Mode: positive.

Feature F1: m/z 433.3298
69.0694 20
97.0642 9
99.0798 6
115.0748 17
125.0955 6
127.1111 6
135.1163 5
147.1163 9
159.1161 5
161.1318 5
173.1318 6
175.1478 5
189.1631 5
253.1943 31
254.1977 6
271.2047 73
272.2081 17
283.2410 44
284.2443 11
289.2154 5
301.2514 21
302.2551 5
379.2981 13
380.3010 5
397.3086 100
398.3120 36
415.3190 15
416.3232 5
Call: The ion is C27H45O4+. Eluted at 9.9 min.
Fragment ions: 69.0694: C5H9+ | 97.0642: C6H9O+ | 99.0798: C6H11O+ | 115.0748: C6H11O2+ | 125.0955: C8H13O+ | 127.1111: C8H15O+ | 135.1163: C10H15+ | 147.1163: C11H15+ | 159.1161: C12H15+ | 161.1318: C12H17+ | 173.1318: C13H17+ | 175.1478: C13H19+ | 189.1631: C14H21+ | 271.2047: C19H27O+ | 283.2410: C21H31+ | 289.2154: C19H29O2+ | 301.2514: C21H33O+ | 379.2981: C27H39O+ loss of 3 H2O | 397.3086: C27H41O2+ loss of 2 H2O | 415.3190: C27H43O3+ loss of H2O

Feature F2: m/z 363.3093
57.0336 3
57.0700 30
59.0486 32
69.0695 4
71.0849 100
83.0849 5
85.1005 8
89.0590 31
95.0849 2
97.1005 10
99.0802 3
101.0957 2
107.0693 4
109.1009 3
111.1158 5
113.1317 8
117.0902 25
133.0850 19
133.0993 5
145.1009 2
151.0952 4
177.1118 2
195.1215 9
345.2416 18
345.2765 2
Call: C20H43O5+; most likely C20H42O5 as [M+H]+. No structure assigned. Class: Organooxygen compounds. Eluted at 10.1 min.
Fragment ions: 57.0700: C4H9+ | 59.0486: C3H7O+ | 71.0849: C5H11+ | 83.0849: C6H11+ | 85.1005: C6H13+ | 97.1005: C7H13+ | 111.1158: C8H15+ | 113.1317: C8H17+ | 117.0902: C6H13O2+ | 151.0952: C6H15O4+ | 195.1215: C8H19O5+
Structure candidates for C20H42O5 [M+H]+, most likely first: CCCCC(CC)COCC(C)OCC(C)OCC(C)OCC(C)O 0.17 | CCCCCCCCOCC(C)OCC(C)OCC(C)OCC(C)O 0.14 | 3,6,9,12-Tetraoxatetracosan-1-ol, CCCCCCCCCCCCOCCOCCOCCOCCO 0.07 | 2-[2-[2-(2-octoxypropoxy)propoxy]propoxy]propan-1-ol, CCCCCCCCOC(C)COC(C)COC(C)COC(C)CO 0.04 | CCCCC(CC)COC(C)COC(C)COC(C)COC(C)CO 0.03 | other 0.55

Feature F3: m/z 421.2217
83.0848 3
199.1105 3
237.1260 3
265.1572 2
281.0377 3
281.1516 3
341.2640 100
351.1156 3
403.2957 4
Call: C18H38NaO7S+; most likely C18H38O7S as [M+Na]+. No structure assigned. Class: Organic sulfuric acids and derivatives. Eluted at 10.7 min.
Fragment ions: 341.2640: C18H38NaO4+ loss of SO3
Structure candidates for C18H38O7S [M+Na]+, most likely first: 2-[2-(2-dodecoxyethoxy)ethoxy]ethyl hydrogen sulfate, CCCCCCCCCCCCOCCOCCOCCOS(=O)(=O)O 0.28 | other 0.72

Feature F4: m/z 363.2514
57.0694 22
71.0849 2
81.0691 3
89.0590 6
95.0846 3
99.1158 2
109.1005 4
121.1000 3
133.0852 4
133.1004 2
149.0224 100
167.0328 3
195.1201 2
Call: C22H35O4+; most likely C22H34O4 as [M+H]+. No structure assigned. Class: Benzene and substituted derivatives. Eluted at 10.9 min.
Fragment ions: 57.0694: C4H9+ | 149.0224: C8H5O3+
Structure candidates for C22H34O4 [M+H]+, most likely first: Diisoheptyl phthalate, CC(C)CCCCOC(=O)c1ccccc1C(=O)OCCCCC(C)C 0.20 | Diheptyl phthalate, CCCCCCCOC(=O)c1ccccc1C(=O)OCCCCCCC 0.20 | bis(2,4-dimethylpentan-3-yl) benzene-1,2-dicarboxylate, CC(C)C(OC(=O)c1ccccc1C(=O)OC(C(C)C)C(C)C)C(C)C 0.05 | other 0.55

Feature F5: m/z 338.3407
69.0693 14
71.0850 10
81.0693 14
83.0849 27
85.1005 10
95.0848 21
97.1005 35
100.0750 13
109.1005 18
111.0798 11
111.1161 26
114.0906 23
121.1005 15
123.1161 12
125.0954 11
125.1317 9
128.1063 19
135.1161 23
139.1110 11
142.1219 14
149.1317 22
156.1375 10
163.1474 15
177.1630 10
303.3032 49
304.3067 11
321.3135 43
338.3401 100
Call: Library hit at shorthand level: FA 22:1 amide | C22H43NO | [M+H]+. (fatty acid amide). Eluted at 11.5 min.
Fragment ions: 69.0693: C5H9+ | 71.0850: C5H11+ | 81.0693: C6H9+ | 83.0849: C6H11+ | 85.1005: C6H13+ | 95.0848: C7H11+ | 97.1005: C7H13+ | 100.0750: C5H10NO+ | 109.1005: C8H13+ | 111.0798: C7H11O+ | 111.1161: C8H15+ | 114.0906: C6H12NO+ | 121.1005: C9H13+ | 123.1161: C9H15+ | 125.0954: C8H13O+ | 125.1317: C9H17+ | 128.1063: C7H14NO+ | 135.1161: C10H15+ | 139.1110: C9H15O+ | 142.1219: C8H16NO+ | 149.1317: C11H17+ | 156.1375: C9H18NO+ | 163.1474: C12H19+ | 177.1630: C13H21+ | 303.3032: C22H39+ loss of H2O + NH3 | 321.3135: C22H41O+ loss of NH3 | 338.3401: C22H44NO+ precursor

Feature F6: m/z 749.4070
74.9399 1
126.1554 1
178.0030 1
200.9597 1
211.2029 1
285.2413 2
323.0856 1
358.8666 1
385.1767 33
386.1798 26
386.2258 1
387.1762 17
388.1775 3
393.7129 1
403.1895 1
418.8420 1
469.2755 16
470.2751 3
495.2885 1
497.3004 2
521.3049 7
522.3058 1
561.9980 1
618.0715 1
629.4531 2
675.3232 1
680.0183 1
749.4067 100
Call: Unassigned. Eluted at 12.3 min.

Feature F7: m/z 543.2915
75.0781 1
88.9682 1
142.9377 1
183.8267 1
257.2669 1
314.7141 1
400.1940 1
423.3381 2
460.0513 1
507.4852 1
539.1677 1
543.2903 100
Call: Not annotated. Eluted at 12.6 min.

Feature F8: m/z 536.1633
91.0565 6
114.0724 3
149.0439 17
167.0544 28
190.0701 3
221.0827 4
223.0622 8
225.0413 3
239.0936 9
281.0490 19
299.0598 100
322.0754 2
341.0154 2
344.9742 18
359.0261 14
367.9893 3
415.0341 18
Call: Unknown. Eluted at 12.6 min.

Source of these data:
Source given for the study: environmental samples
MS platform: LTQ Orbitrap Elite
Material: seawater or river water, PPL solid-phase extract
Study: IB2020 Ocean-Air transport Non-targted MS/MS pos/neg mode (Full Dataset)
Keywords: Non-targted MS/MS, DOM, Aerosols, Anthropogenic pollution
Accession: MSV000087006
